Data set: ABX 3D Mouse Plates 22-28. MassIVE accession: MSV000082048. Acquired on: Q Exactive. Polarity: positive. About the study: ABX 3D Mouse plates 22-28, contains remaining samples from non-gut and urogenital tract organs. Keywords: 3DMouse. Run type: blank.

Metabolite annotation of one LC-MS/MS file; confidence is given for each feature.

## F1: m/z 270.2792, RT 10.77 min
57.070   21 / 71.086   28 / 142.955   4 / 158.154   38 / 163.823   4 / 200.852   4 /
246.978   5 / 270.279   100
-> Main product ions: 158.154 C9H20NO+, 71.086 C5H11+. C17H36NO+; most likely C17H35NO as [M+H]+. No structure assigned. Estimated probability 0.96.
Possible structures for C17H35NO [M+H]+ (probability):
- N,N-bis(2-ethylhexyl)formamide, CCCCC(CC)CN(C=O)CC(CC)CCCC (0.15)
- N,N-dioctylformamide, CCCCCCCCN(C=O)CCCCCCCC (0.06)
- N-octylnonanamide, CCCCCCCCNC(=O)CCCCCCCC (0.04)
- none of these (0.75)

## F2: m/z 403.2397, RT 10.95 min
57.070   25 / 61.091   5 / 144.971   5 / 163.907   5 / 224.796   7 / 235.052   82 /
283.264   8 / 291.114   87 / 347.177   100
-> C24H36O3P+; most likely C24H35O3P as [M+H]+. No structure assigned. Estimated probability 0.97.
Possible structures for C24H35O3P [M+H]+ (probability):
- CC(C)(C)c1ccc(OP(O)Oc2ccc(C(C)(C)C)cc2C(C)(C)C)cc1 (0.12)
- CC(C)(C)c1ccc(OP(O)Oc2ccccc2C(C)(C)C)c(C(C)(C)C)c1 (0.09)
- CCCCOP(Oc1ccc(C(C)(C)C)cc1)Oc1ccc(C(C)(C)C)cc1 (in silico) (0.04)
- none of these (0.75)

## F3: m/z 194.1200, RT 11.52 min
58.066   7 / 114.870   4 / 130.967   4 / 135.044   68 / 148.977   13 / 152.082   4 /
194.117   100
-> Fragment formulas: 135.044 C8H7O2+, 58.066 C3H8N+. Ion formula C11H16NO2+; adduct and structure open. Estimated probability 0.92.

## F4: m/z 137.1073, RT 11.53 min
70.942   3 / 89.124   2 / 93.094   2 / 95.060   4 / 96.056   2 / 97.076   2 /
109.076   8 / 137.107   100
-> Fragment formulas: 109.076 C6H9N2+, 97.076 C5H9N2+, 95.060 C5H7N2+. C8H13N2+; most likely C8H12N2 as [M+H]+. No structure assigned. Estimated probability 0.92.
Possible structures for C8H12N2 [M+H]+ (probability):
- 2-Methyl-3-propylpyrazine, CCCc1nccnc1C (0.13)
- 2-Methyl-5-propylpyrazine, CCCc1cnc(C)cn1 (0.07)
- 2-cyclobutyl-1-methylimidazole, Cn1ccnc1C1CCC1 (0.05)
- none of these (0.75)

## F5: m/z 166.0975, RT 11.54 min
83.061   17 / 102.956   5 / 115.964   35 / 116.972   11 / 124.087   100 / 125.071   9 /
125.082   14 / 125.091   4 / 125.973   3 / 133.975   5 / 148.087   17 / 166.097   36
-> Peaks explained: 148.087 C8H10N3+, 125.071 C6H9N2O+, 124.087 C6H10N3+, 83.061 C4H7N2+. C8H12N3O+; most likely C8H11N3O as [M+H]+. No structure assigned. Estimated probability 0.94.

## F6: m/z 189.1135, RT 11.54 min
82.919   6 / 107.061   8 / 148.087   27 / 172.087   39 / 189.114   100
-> Main product ions: 172.087 C10H10N3+, 148.087 C8H10N3+, 107.061 C6H7N2+. Ion formula C10H13N4+; adduct and structure open. Estimated probability 0.99.

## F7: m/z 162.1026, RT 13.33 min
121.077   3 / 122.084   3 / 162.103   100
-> Ion formula C9H12N3+; adduct and structure open. Estimated probability 0.99.

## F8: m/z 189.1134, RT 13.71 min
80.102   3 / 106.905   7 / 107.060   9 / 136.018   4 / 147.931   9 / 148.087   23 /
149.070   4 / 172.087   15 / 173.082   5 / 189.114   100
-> Assigned ions: 173.082 C9H9N4+, 172.087 C10H10N3+, 148.087 C8H10N3+, 107.060 C6H7N2+. Ion formula C10H13N4+; adduct and structure open. Estimated probability 1.00.

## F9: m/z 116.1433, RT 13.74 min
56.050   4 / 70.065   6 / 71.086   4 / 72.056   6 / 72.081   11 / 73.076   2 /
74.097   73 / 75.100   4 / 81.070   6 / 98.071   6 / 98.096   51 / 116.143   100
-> Fragments: 74.097 C4H12N+, 72.081 C4H10N+, 71.086 C5H11+. C7H18N+; most likely C7H17N as [M+H]+. No structure assigned. Estimated probability 0.97.
Possible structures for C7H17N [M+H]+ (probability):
- N,N-diethylpropan-2-amine, CCN(CC)C(C)C (0.05)
- CCCN(CC)CC (0.05)
- none of these (0.90)

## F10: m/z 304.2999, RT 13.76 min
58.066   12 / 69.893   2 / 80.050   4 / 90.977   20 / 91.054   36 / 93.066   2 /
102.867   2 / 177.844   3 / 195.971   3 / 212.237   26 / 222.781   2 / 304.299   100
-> Fragment formulas: 212.237 C14H30N+, 91.054 C7H7+. [M]+ of C21H38N: Benzododecinium, CCCCCCCCCCCC[N+](C)(C)Cc1ccccc1, or an isomer much like it. Estimated probability 0.91.
Possible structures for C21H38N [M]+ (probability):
- Benzododecinium, CCCCCCCCCCCC[N+](C)(C)Cc1ccccc1 (0.46)
- none of these (0.54)

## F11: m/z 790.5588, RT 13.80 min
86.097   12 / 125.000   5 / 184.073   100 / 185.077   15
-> Assigned ions: 184.073 C5H15NO4P+, 125.000 C2H6O4P+, 86.097 C5H12N+. C42H81NO10P+; most likely C42H80NO10P as [M+H]+. No structure assigned. Likely class: Glycerophospholipids. Estimated probability 0.94.

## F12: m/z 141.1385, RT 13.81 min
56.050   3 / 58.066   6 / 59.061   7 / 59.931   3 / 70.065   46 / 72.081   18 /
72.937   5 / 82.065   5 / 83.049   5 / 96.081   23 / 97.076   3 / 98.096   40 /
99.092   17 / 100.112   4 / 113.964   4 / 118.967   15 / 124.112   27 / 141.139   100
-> Assigned ions: 98.096 C6H12N+, 70.065 C4H8N+. C8H17N2+; most likely C8H16N2 as [M+H]+. No structure assigned. Estimated probability 0.72.

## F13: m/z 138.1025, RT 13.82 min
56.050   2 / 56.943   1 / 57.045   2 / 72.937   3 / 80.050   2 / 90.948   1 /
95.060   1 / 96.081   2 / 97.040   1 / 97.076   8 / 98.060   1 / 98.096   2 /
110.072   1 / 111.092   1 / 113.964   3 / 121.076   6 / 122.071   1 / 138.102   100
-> Main product ions: 121.076 C7H9N2+, 97.076 C5H9N2+, 56.050 C3H6N+. Ion formula C7H12N3+; adduct and structure open. Estimated probability 1.00.

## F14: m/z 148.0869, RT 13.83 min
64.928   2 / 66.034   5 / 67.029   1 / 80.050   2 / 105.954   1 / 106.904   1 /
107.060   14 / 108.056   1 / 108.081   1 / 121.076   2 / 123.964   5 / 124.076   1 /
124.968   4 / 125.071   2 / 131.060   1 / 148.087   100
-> Fragment formulas: 121.076 C7H9N2+, 107.060 C6H7N2+, 80.050 C5H6N+, 66.034 C4H4N+. Ion formula C8H10N3+; adduct and structure open. Possibly formed in the source. Estimated probability 1.00.

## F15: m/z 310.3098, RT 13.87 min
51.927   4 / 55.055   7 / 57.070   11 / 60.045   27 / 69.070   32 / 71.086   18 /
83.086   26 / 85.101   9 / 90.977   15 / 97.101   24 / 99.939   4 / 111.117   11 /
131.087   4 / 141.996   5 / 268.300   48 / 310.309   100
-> Assigned ions: 268.300 C18H38N+, 69.070 C5H9+. Ion formula C20H40NO+; adduct and structure open. Estimated probability 1.00.
Possible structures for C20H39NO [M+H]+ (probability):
- N-[(Z)-octadec-9-enyl]acetamide, CCCCCCCCC=CCCCCCCCCNC(C)=O (0.30)
- none of these (0.70)

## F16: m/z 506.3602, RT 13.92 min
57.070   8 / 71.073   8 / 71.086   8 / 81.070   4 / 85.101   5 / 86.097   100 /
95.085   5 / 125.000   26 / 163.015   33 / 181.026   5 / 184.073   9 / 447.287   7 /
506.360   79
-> Assigned ions: 184.073 C5H15NO4P+, 163.015 C5H8O4P+, 125.000 C2H6O4P+, 86.097 C5H12N+. Ion formula C26H53NO6P+; adduct and structure open. Likely class: Glycerophospholipids. Estimated probability 1.00.
